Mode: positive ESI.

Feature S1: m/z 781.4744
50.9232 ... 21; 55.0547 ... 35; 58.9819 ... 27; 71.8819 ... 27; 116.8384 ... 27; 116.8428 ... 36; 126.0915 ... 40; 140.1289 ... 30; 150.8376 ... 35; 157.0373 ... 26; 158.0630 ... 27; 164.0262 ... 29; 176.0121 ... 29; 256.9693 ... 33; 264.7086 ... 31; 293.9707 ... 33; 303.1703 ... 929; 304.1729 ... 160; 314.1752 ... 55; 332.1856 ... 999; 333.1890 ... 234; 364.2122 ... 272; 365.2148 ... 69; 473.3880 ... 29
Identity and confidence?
Not annotated. Retention time: 264 s.

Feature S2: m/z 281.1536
71.0494 ... 51 C4H7O+; 93.0698 ... 45 C7H9+ (C12H12O2 lost); 99.0441 ... 147 C5H7O2+ (C14H14 lost); 107.0492 ... 146 C7H7O+ (C12H14O lost); 120.0810 ... 56; 121.0843 ... 54; 125.0599 ... 41 C7H9O2+ (C12H12 lost); 133.0651 ... 46 C9H9O+ (C10H12O lost); 143.0857 ... 65 C11H11+ (C8H10O2 lost); 165.0911 ... 58 C10H13O2+ (C9H8 lost); 169.1014 ... 152 C13H13+ (C6H8O2 lost); 181.1015 ... 59 C14H13+ (C5H8O2 lost); 183.1019 ... 75; 193.1019 ... 69 C15H13+ (C4H8O2 lost); 195.1172 ... 162 C15H15+ (C4H6O2 lost); 207.1172 ... 57 C16H15+ (C3H6O2 lost); 219.1169 ... 120 C17H15+ (C2H6O2 lost); 221.1325 ... 999 C17H17+ (C2H4O2 lost); 222.1357 ... 197; 230.1089 ... 43; 235.1481 ... 159 C18H19+ (CH2O2 lost); 236.1516 ... 41; 239.1071 ... 39; 245.1324 ... 149 C19H17+ (2 H2O lost); 259.0467 ... 100; 263.1430 ... 484 C19H19O+ (H2O lost); 264.1465 ... 94; 281.1537 ... 187 C19H21O2+ (precursor)
Best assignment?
The ion is C19H21O2+. (p = 1.00). Retention time: 183 s.

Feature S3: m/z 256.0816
70.0653 ... 56 C4H8N+ (C7H6O6 lost); 72.0812 ... 44 C4H10N+ (C7H4O6 lost); 80.0496 ... 150 C5H6N+ (C6H8O6 lost); 84.0809 ... 56 C5H10N+ (C6H4O6 lost); 85.0287 ... 50 C4H5O2+ (C7H9NO4 lost); 86.0966 ... 72; 89.0598 ... 121 C4H9O2+ (C7H5NO4 lost); 110.0714 ... 63; 113.0822 ... 272; 116.0708 ... 35; 126.0552 ... 62 C6H8NO2+ (C5H6O4 lost); 130.1091 ... 75; 133.0862 ... 83; 144.1021 ... 45; 146.0601 ... 59 C9H8NO+ (C2H6O5 lost); 163.0393 ... 47 C9H7O3+ (C2H7NO3 lost); 164.0706 ... 119 C9H10NO2+ (C2H4O4 lost); 167.0797 ... 37; 167.0857 ... 212; 192.0659 ... 999 C10H10NO3+ (CH2O2 + H2O lost); 193.0693 ... 133; 210.0764 ... 966 C10H12NO4+ (CH2O2 lost); 211.0797 ... 160; 233.0105 ... 39; 237.1233 ... 76; 239.1490 ... 62; 240.1226 ... 44; 256.0817 ... 45 C11H14NO6+ (precursor)
Annotation?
C11H14NO6+; most likely C11H13NO6 as [M+H]+. No structure assigned. Class: Carboxylic acids and derivatives. (p = 0.94). Retention time: 121 s.

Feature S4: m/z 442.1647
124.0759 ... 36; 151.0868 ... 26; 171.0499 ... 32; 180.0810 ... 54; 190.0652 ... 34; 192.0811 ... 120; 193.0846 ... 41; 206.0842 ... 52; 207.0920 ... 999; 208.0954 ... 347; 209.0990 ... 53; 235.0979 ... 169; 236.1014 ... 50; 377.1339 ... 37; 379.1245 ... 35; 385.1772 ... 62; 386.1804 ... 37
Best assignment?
No confident match or formula. Retention time: 199 s.

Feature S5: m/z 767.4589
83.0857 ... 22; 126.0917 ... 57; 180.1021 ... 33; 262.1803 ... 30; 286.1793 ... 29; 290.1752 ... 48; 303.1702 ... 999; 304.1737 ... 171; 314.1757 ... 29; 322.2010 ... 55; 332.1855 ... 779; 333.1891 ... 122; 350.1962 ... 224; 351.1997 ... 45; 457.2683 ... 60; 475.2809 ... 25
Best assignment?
Unknown. Retention time: 251 s.

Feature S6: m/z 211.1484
55.0547 ... 101 C4H7+ (C12H12 lost); 69.0702 ... 69 C5H9+ (C11H10 lost); 81.0700 ... 66 C6H9+ (C10H10 lost); 83.0856 ... 128 C6H11+ (C10H8 lost); 105.0336 ... 38; 105.0700 ... 136 C8H9+ (C8H10 lost); 119.0858 ... 73 C9H11+ (C7H8 lost); 126.0916 ... 203; 131.0858 ... 61 C10H11+ (C6H8 lost); 133.1014 ... 24; 138.1281 ... 29; 143.0858 ... 181 C11H11+ (C5H8 lost); 149.0599 ... 62; 152.1072 ... 20; 155.0856 ... 999 C12H11+ (C4H8 lost); 156.0889 ... 120; 156.0938 ... 26; 157.1013 ... 125 C12H13+ (C4H6 lost); 166.1228 ... 53; 169.1013 ... 558 C13H13+ (C3H6 lost); 170.1042 ... 80; 179.0705 ... 24; 183.1173 ... 80 C14H15+ (C2H4 lost); 194.1180 ... 122; 196.1251 ... 52; 211.1484 ... 646 C16H19+ (precursor)
Identity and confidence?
Ion formula probably C16H19+. (p = 0.72). Retention time: 183 s.

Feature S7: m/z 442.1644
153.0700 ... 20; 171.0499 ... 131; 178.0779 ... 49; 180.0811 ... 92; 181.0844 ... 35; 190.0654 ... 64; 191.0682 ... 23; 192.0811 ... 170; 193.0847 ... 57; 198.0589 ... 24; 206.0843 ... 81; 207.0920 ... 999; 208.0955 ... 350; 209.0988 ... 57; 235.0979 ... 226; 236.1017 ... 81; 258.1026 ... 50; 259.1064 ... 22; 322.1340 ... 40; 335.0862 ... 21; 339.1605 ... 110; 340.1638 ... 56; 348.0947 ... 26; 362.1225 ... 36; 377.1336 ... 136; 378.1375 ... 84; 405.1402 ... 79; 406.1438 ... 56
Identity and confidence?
Unassigned. Retention time: 219 s.

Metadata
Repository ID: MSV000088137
